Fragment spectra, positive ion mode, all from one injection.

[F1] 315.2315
strong (>30%): 81.0705 [C6H9+] 93.0703 [C7H9+] 135.1168 [C10H15+] 193.1222 [C12H17O2+] 259.1690 [C17H23O2+] 315.2314 [precursor]
medium (5-30%): 69.0705 [C5H9+] 107.0858 [C8H11+] 109.1014 [C8H13+] 123.0439 [C7H7O2+] 123.1165 [C9H15+] 136.1197 181.1219 [C11H17O2+] 194.1257 207.1385 [C13H19O2+] 217.1221 [C14H17O2+] 221.1532 [C14H21O2+] 231.1373 [C15H19O2+] 233.1532 [C15H21O2+] 235.1689 [C15H23O2+] 247.1691 [C16H23O2+] 260.1718
weak (<5%): 111.0443 165.0914 177.1273 219.1378 245.1536 297.2209
Assignment: Likely formula C21H30O2 ([M+H]+, ion C21H31O2+). Observed at 911 s.
Possible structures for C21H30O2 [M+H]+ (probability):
- 21% delta9-Tetrahydrocannabinol, CCCCCc1cc(O)c2c(c1)OC(C)(C)C1CCC(C)=CC21
- 19% Cannabidiol, C=C(C)C1CCC(C)=CC1c1c(O)cc(CCCCC)cc1O
- 4% Isotetrahydrocannabinol, C=C(C)C1CCC2(C)CC1c1c(O)cc(CCCCC)cc1O2
- 4% C=C(C)C1CCC=C(C)C1c1c(O)cc(CCCCC)cc1O
- 4% CC=CC1CCC(C)=CC1c1c(O)cc(CCCCC)cc1O
- 48% other

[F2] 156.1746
strong (>30%): 95.0496 126.1279 [C8H16N+] 140.1434 [C9H18N+] 141.1513
medium (5-30%): 53.0393 [C4H5+] 57.0706 [C4H9+] 58.0660 [C3H8N+] 70.0659 [C4H8N+] 74.0604 74.0971 [C4H12N+] 84.0813 [C5H10N+] 90.9770 95.0861 98.0968 [C6H12N+] 100.1124 [C6H14N+] 102.0919 105.0454 112.0759 125.0025 126.0913 127.1311 141.0004
weak (<5%): 55.0550 [C4H7+] 72.0450 72.0811 97.0084 106.9925 116.1438
Assignment: Ion formula C10H22N+; adduct and structure open. Observed at 915 s.

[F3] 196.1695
strong (>30%): 55.0550 [C4H7+] 83.0861 [C6H11+] 125.0024
medium (5-30%): 67.0551 [C5H7+] 69.0704 [C5H9+] 81.0704 [C6H9+]
Assignment: Ion formula C12H22NO+; adduct and structure open. Observed at 911 s.

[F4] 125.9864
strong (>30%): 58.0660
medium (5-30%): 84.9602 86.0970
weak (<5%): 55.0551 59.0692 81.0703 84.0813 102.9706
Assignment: No annotation. Observed at 907 s.

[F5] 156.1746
strong (>30%): 156.1746 [precursor]
medium (5-30%): 58.0659 [C3H8N+] 126.1278 [C8H16N+] 140.1429 [C9H18N+]
weak (<5%): 53.0394 [C4H5+] 55.0550 [C4H7+] 69.0705 [C5H9+] 72.0814 [C4H10N+] 74.0970 [C4H12N+] 83.0860 [C6H11+] 86.0970 [C5H12N+] 95.0492 95.0859 100.1123 [C6H14N+] 102.0917 105.0450 106.9920 112.0760 125.0027 141.0003 141.1508
Assignment: Ion formula C10H22N+; adduct and structure open. Observed at 914 s.
Possible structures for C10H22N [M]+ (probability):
- 10% 1,1,4,4-tetramethylazepan-1-ium, CC1(C)CCC[N+](C)(C)CC1
- 4% 1,1,2,2,3,3-hexamethylpyrrolidin-1-ium, CC1(C)CC[N+](C)(C)C1(C)C
- 86% other

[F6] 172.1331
strong (>30%): 67.0550 [C5H7+] 74.0607 99.0808 [C6H11O+] 100.1124 109.1014 [C8H13+]
medium (5-30%): 55.0550 [C4H7+] 58.0660 59.0499 [C3H7O+] 72.0451 83.0861 [C6H11+] 85.0653 [C5H9O+] 86.0606 88.9532 89.0715 95.0859 [C7H11+] 101.1159 110.1047 112.1124 119.0855 [C9H11+] 126.0915 130.1592 137.0960 [C9H13O+] 140.1434 144.1385 148.9773 155.1063 [C9H15O2+] 172.1330 [precursor]
weak (<5%): 148.0182
Assignment: Ion formula C9H18NO2+; adduct and structure open. Observed at 914 s.

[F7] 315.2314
strong (>30%): 81.0705 [C6H9+] 93.0703 [C7H9+] 135.1168 [C10H15+] 193.1221 [C12H17O2+] 259.1685 [C17H23O2+] 315.2315 [precursor]
medium (5-30%): 69.0705 [C5H9+] 107.0858 [C8H11+] 109.1014 [C8H13+] 123.0442 [C7H7O2+] 123.1167 [C9H15+] 181.1221 [C11H17O2+] 194.1257 207.1383 [C13H19O2+] 217.1213 221.1534 [C14H21O2+] 231.1375 [C15H19O2+] 233.1527 [C15H21O2+] 235.1694 [C15H23O2+] 260.1727
weak (<5%): 95.0860 111.0444 136.1198 182.1260 234.1568 236.1718 247.1680 297.2218
Assignment: Likely formula C21H30O2 ([M+H]+, ion C21H31O2+). Observed at 914 s.
Possible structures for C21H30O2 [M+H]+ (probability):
- 21% delta9-Tetrahydrocannabinol, CCCCCc1cc(O)c2c(c1)OC(C)(C)C1CCC(C)=CC21
- 19% Cannabidiol, C=C(C)C1CCC(C)=CC1c1c(O)cc(CCCCC)cc1O
- 4% Isotetrahydrocannabinol, C=C(C)C1CCC2(C)CC1c1c(O)cc(CCCCC)cc1O2
- 4% C=C(C)C1CCC=C(C)C1c1c(O)cc(CCCCC)cc1O
- 4% CC=CC1CCC(C)=CC1c1c(O)cc(CCCCC)cc1O
- 48% other

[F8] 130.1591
strong (>30%): 85.1018 [C6H13+] 130.1591 [precursor]
medium (5-30%): 57.0708 [C4H9+] 58.0659 [C3H8N+] 72.0815 [C4H10N+] 74.0971 [C4H12N+] 103.0867
weak (<5%): 53.0031 58.0740 75.0558 86.1049
Assignment: Ion formula C8H20N+; adduct and structure open. Class: Organonitrogen compounds. Observed at 907 s.

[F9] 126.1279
strong (>30%): 58.0660 [C3H8N+]
medium (5-30%): 84.9603 86.0970 [C5H12N+] 126.1277 [precursor]
weak (<5%): 59.0692 81.0703
Assignment: Ion formula C8H16N+; adduct and structure open. May be an in-source fragment. Observed at 911 s.

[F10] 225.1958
strong (>30%): 207.1854 [C13H23N2+] 225.1956 [precursor]
medium (5-30%): 58.0659 [C3H8N+] 69.0455 [C3H5N2+] 93.0703 [C7H9+] 95.0608 [C5H7N2+] 165.0544 208.1887
weak (<5%): 60.0816 90.9773 121.0650
Assignment: Likely formula C13H24N2O ([M+H]+, ion C13H25N2O+). Observed at 913 s.
Possible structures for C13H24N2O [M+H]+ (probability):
- 36% 1-(1H-imidazol-2-yl)decan-1-ol, CCCCCCCCCC(O)c1ncc[nH]1
- 12% 1-(1H-imidazol-2-yl)decan-2-ol, CCCCCCCCC(O)Cc1ncc[nH]1
- 4% CCCCCCCCCC(O)c1cnc[nH]1 (in silico)
- 48% other

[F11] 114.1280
strong (>30%): 114.1280 [precursor]
medium (5-30%): 55.0552 [C4H7+] 69.0706 [C5H9+]
weak (<5%): 58.0660 [C3H8N+] 70.0659 [C4H8N+] 71.0861 [C5H11+] 79.0546 86.0605 96.0813 97.1015 [C7H13+] 98.0973 [C6H12N+]
Assignment: Likely formula C7H15N ([M+H]+, ion C7H16N+). Observed at 909 s.
Possible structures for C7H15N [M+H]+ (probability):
- 10% Azocane, C1CCCNCCC1
- 4% 2,6-Dimethylpiperidine, CC1CCCC(C)N1
- 3% hept-6-en-1-amine, C=CCCCCCN
- 3% N-ethenyl-3-methylbutan-1-amine, C=CNCCC(C)C
- 80% other

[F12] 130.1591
strong (>30%): 85.1017 [C6H13+] 130.1590 [precursor]
medium (5-30%): 57.0707 [C4H9+] 72.0813 [C4H10N+]
weak (<5%): 52.0230 53.0028 58.0659 [C3H8N+] 74.0970 [C4H12N+] 75.0560 103.0867
Assignment: Ion formula C8H20N+; adduct and structure open. Class: Organonitrogen compounds. Observed at 910 s.

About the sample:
Source given for the study: Water
Preparation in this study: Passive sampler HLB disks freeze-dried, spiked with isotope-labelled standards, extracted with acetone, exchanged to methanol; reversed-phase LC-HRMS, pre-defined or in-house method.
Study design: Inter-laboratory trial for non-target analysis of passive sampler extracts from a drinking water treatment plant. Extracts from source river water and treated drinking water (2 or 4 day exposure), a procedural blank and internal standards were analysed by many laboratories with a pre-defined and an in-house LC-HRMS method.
Method: in-house method, reversed-phase LC-HRMS
Material: river water passive sampler extract
